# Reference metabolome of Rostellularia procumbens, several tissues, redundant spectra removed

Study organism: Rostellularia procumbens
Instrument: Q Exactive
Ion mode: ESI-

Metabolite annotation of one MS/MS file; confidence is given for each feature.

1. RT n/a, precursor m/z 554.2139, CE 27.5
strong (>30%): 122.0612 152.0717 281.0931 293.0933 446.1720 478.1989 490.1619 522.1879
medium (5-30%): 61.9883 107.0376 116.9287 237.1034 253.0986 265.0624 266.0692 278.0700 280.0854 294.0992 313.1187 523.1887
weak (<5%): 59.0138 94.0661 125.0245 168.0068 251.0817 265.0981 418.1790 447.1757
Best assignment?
Peaks explained: 522.1879 C27H28N3O8-, 490.1619 C26H24N3O7-, 446.1720 C25H24N3O5-, 281.0931 C16H13N2O3-, 152.0717 C8H10NO2-, 122.0612 C7H8NO-. Ion C28H32N3O9-, likely [M-H]- of C28H33N3O9; structure open. (p = 0.93)

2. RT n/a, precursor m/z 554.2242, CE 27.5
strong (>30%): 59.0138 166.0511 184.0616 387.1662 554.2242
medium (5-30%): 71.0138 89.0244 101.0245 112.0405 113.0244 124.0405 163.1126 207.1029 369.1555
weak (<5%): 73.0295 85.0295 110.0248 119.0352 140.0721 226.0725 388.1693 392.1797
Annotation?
Main product ions: 387.1662 C18H27O9-, 59.0138 C2H3O2-. Ion formula C26H36NO12-; adduct and structure open. (p = 0.98)

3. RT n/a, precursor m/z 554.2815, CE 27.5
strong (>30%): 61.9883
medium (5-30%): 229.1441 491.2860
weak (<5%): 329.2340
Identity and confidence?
Level 4: C24H44NO13-.

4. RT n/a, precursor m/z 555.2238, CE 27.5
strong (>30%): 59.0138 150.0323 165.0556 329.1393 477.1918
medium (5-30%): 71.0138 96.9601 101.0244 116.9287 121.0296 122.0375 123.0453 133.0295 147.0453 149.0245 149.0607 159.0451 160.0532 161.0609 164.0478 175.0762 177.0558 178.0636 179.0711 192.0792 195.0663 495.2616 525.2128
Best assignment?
Ion C30H35O10-, likely [M-H]- of C30H36O10; structure open. (p = 0.95).
Possible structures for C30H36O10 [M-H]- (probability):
COc1cc(CC2COC(c3ccc(OC(CO)C(O)c4ccc(O)c(OC)c4)c(OC)c3)C2CO)ccc1O 0.19
COc1cc(C(O)C(CO)Oc2ccc(CC3COC(c4ccc(O)c(OC)c4)C3CO)cc2OC)ccc1O 0.03
other 0.78

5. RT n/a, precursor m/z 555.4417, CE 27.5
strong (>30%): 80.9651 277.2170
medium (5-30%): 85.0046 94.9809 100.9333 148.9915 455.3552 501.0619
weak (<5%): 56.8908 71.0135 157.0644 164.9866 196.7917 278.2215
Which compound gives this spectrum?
Main product ions: 277.2170 C18H29O2-, 71.0135 C3H3O2-. Ion formula C36H59O4-; adduct and structure open. (p = 0.93)

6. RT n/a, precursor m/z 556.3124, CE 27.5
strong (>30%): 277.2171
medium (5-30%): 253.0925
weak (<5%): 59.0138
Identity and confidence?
Not annotated.

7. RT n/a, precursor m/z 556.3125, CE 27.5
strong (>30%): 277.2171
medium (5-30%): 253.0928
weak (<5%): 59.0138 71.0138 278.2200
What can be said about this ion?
Formula only (level 4): ion C28H46NO10-; adduct uncertain.

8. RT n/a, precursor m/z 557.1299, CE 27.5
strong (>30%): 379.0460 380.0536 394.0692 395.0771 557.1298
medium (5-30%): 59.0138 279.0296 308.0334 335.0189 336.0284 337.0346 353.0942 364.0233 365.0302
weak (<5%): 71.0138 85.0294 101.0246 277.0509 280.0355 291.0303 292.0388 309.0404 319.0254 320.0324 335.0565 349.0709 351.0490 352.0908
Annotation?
Ion C27H25O13-, likely [M-H]- of C27H26O13; structure open. (p = 0.99)

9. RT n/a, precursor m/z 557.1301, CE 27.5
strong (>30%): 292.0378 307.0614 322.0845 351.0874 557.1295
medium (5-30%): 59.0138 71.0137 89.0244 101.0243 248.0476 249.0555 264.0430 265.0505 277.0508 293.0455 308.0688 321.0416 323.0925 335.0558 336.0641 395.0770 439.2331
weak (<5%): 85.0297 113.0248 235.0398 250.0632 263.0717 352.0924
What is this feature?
Ion C27H25O13-, likely [M-H]- of C27H26O13; structure open. (p = 0.80)

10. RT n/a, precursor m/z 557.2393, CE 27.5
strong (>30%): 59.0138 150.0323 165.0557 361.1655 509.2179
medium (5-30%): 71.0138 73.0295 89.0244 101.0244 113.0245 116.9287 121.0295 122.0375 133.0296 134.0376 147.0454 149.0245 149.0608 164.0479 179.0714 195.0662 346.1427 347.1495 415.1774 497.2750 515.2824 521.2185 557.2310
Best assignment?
Assigned ions: 509.2179 C29H33O8-, 361.1655 C20H25O6-, 165.0557 C9H9O3-, 59.0138 C2H3O2-. Ion formula C30H37O10-; adduct and structure open. (p = 0.99)

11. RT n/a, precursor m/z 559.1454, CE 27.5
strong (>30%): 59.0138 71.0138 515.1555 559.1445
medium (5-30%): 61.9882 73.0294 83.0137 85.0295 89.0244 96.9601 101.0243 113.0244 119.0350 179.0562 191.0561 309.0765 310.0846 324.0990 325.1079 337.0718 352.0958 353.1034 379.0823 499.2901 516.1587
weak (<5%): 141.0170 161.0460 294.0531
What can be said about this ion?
Ion C27H27O13-, likely [M-H]- of C27H28O13; structure open. (p = 0.98)

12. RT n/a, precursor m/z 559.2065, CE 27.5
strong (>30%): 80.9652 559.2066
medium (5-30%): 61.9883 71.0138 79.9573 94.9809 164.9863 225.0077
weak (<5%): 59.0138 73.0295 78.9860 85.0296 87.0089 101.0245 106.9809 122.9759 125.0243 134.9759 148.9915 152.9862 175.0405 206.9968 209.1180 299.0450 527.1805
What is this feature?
Ion formula C22H39O14S-; adduct and structure open. (p = 0.96)

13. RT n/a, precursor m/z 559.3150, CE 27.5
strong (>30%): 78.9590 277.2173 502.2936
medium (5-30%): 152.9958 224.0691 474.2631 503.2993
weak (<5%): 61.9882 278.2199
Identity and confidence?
Not annotated.

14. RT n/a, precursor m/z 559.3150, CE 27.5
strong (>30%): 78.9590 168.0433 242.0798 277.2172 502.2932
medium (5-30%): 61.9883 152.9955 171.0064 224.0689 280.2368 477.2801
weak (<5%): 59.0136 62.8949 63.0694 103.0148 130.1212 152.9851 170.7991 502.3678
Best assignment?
No confident match or formula.

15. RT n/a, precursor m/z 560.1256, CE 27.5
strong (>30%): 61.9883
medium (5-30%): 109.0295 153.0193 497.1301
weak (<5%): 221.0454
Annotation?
Formula only (level 4): ion C22H26NO16-; adduct uncertain.

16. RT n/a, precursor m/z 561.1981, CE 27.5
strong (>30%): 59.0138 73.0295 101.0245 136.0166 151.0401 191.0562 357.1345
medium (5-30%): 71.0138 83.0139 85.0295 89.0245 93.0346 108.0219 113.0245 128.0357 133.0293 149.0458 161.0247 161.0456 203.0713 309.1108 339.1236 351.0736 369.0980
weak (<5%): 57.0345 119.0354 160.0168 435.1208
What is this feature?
Ion C28H33O12-, likely [M-H]- of C28H34O12; structure open. (p = 0.93)

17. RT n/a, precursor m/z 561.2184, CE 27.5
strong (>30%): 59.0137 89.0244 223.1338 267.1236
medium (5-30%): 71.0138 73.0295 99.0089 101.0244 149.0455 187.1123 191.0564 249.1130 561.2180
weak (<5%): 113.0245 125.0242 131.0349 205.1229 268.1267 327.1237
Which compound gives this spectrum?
Ion formula C25H37O14-; adduct and structure open. (p = 1.00)

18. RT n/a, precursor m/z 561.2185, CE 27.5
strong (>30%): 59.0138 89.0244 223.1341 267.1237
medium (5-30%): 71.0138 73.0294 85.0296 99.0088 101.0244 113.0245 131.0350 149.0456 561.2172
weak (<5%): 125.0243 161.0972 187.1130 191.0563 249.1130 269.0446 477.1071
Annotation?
Ion formula C25H37O14-; adduct and structure open. (p = 1.00)

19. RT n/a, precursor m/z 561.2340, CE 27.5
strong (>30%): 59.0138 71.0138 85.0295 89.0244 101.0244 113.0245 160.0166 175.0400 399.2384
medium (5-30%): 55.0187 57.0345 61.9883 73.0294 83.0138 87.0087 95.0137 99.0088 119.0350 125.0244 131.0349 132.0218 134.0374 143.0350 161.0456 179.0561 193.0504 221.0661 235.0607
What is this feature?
Fragments: 101.0244 C4H5O3-, 89.0244 C3H5O3-, 71.0138 C3H3O2-, 59.0138 C2H3O2-. Ion C29H37O11-, likely [M-H]- of C29H38O11; structure open. (p = 0.77)

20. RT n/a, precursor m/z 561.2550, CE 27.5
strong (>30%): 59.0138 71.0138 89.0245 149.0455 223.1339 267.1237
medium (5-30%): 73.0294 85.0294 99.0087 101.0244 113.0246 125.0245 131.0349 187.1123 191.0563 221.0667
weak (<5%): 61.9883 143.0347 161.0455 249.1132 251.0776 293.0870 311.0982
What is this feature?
Ion formula C26H41O13-; adduct and structure open. (p = 0.99)

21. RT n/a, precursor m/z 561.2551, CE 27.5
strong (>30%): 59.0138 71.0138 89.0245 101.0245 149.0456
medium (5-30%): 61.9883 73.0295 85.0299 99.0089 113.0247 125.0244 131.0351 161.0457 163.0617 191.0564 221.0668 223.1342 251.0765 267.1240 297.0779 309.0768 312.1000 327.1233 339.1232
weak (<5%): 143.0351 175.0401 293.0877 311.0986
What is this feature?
Ion formula C26H41O13-; adduct and structure open. (p = 0.99)

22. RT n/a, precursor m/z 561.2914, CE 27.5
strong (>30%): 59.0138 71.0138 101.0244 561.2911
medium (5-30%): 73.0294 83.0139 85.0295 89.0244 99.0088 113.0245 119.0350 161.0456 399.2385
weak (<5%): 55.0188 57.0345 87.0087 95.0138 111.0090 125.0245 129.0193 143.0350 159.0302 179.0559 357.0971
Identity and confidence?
Peaks explained: 101.0244 C4H5O3-, 71.0138 C3H3O2-, 59.0138 C2H3O2-. Ion formula C27H45O12-; adduct and structure open. (p = 0.99)
